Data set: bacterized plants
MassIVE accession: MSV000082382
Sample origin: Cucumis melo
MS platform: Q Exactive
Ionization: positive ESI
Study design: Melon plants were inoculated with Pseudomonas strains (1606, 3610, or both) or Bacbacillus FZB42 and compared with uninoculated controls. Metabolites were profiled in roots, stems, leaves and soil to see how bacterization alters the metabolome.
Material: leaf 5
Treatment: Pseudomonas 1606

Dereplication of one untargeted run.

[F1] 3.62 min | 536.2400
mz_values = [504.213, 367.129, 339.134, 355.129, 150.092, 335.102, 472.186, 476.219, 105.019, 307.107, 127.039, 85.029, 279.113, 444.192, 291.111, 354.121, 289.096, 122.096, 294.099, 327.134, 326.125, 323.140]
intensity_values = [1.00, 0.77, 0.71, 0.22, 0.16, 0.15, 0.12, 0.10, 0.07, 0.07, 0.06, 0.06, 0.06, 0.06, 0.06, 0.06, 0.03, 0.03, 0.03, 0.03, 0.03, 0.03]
annotation = ["C28H30N3O6+", "C20H19N2O5+", "C19H19N2O4+", "C19H19N2O5+", "C9H12NO+", "C19H15N2O4+", "C27H26N3O5+", "C27H30N3O5+", "C3H5O4+", "C18H15N2O3+", "C6H7O3+", "C4H5O2+", "C17H15N2O2+", "C26H26N3O4+", "", "", "", "", "", "", "", ""]
Assignment: Ion C29H34N3O7+, likely [M+H]+ of C29H33N3O7; structure open. Class: Tetrapyrroles and derivatives.

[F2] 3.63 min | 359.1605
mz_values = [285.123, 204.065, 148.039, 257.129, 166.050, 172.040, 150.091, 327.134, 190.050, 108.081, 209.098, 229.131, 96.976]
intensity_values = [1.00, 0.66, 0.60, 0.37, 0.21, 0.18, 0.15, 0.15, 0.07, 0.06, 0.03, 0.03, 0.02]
annotation = ["C16H17N2O3+", "C11H10NO3+", "C8H6NO2+", "C15H17N2O2+", "C8H8NO3+", "C10H6NO2+", "C9H12NO+", "C18H19N2O4+", "C10H8NO3+", "C7H10N+", "", "", ""]
Assignment: Ion C19H23N2O5+, likely [M+H]+ of C19H22N2O5; structure open.

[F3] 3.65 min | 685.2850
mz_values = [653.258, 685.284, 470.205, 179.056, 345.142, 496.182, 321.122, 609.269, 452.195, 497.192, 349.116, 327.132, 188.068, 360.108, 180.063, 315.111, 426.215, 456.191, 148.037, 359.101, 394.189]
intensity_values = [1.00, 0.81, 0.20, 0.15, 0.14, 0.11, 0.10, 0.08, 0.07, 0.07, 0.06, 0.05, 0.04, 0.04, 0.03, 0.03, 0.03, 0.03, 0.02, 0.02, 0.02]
annotation = ["C34H38N4NaO8+", "precursor", "C26H29N3NaO4+", "", "C16H22N2NaO5+", "C24H29N2NaO8+•", "C17H18N2NaO3+", "", "C26H27N3NaO3+", "", "C18H18N2NaO4+", "C16H20N2NaO4+", "C9H11NNaO2+", "C18H18NO7+", "", "", "", "", "", "", ""]
Assignment: Ion C35H42N4NaO9+, likely [M+Na]+ of C35H42N4O9; structure open. Class: Tetrapyrroles and derivatives.
Possible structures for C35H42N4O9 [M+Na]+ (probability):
  CCc1c(Cc2[nH]c3c(c2C)C(=O)C(C(=O)OC)C3c2[nH]c(CC3NC(=O)C(C(O)CO)=C3C)c(C)c2CCC(=O)O)[nH]c(C=O)c1C (in silico) 0.09
  COC(=O)C1C(=O)c2c([nH]c(Cc3[nH]c(C=O)c(C)c3CCO)c2C)C1c1[nH]c(CC2NC(=O)C(CCO)=C2C)c(C)c1CCC(=O)O (in silico) 0.07
  none of these 0.84

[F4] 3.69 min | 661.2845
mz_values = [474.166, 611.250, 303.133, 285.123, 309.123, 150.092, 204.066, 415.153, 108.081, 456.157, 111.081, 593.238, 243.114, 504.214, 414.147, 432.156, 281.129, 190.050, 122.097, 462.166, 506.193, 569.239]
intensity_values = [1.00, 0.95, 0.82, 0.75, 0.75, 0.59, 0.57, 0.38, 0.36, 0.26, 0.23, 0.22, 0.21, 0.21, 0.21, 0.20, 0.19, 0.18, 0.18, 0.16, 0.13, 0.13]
annotation = ["C26H24N3O6+", "C34H35N4O7+", "C16H19N2O4+", "C16H17N2O3+", "C18H17N2O3+", "C9H12NO+", "C11H10NO3+", "", "C7H10N+", "", "C7H11O+", "C34H33N4O6+", "C14H15N2O2+", "C28H30N3O6+", "", "C24H22N3O5+", "C17H17N2O2+", "C10H8NO3+", "C8H12N+", "C25H24N3O6+", "C27H28N3O7+", "C32H33N4O6+"]
Assignment: Ion C35H41N4O9+, likely [M+H]+ of C35H40N4O9; structure open. Class: Tetrapyrroles and derivatives.
Possible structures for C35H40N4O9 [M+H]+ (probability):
  CCc1c(Cc2[nH]c3c(c2C)C(=O)C(C(=O)OC)C3c2[nH]c(C=C3NC(=O)C(C(O)CO)=C3C)c(C)c2CCC(=O)O)[nH]c(C=O)c1C (in silico) 0.20
  none of these 0.80

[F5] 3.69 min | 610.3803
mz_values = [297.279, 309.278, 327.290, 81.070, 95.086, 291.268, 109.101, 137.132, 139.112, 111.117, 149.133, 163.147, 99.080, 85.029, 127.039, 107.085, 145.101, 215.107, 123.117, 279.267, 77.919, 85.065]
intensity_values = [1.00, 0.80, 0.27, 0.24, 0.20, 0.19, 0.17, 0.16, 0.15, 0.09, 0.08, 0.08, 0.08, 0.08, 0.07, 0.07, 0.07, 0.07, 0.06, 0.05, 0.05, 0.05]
annotation = ["C19H37O2+", "C20H37O2+", "C20H39O3+", "C6H9+", "C7H11+", "C20H35O+", "C8H13+", "C10H17+", "C9H15O+", "C8H15+", "C11H17+", "C12H19+", "C6H11O+", "C4H5O2+", "C6H7O3+", "C8H11+", "C11H13+", "C14H15O2+", "C9H15+", "", "", "C5H9O+"]
Assignment: Ion C29H56NO12+, likely [M+NH4]+ of C29H52O12; structure open.
